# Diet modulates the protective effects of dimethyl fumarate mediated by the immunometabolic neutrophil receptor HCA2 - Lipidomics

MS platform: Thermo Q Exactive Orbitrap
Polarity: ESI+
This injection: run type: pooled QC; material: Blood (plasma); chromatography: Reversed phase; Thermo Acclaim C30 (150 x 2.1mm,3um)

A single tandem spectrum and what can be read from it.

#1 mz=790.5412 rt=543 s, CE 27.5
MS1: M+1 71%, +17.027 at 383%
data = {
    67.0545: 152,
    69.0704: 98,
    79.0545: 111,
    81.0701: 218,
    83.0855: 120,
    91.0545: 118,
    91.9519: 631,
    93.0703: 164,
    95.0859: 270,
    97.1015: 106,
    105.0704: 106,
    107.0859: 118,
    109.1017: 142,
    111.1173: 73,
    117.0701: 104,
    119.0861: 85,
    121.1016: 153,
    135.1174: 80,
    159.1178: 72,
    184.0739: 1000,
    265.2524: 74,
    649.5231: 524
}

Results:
1 (790.5412): Ion formula C45H77NO8P+; adduct and structure open. Likely class: Glycerophospholipids.
Peaks: 649.5231 C43H69O4+ | 265.2524 C18H33O+ | 184.0739 C5H15NO4P+ | 159.1178 C12H15+ | 135.1174 C10H15+ | 121.1016 C9H13+ | 119.0861 C9H11+ | 117.0701 C9H9+ | 111.1173 C8H15+ | 109.1017 C8H13+ | 107.0859 C8H11+ | 105.0704 C8H9+ | 97.1015 C7H13+ | 95.0859 C7H11+ | 93.0703 C7H9+ | 91.0545 C7H7+ | 83.0855 C6H11+ | 81.0701 C6H9+ | 79.0545 C6H7+ | 69.0704 C5H9+ | 67.0545 C5H7+
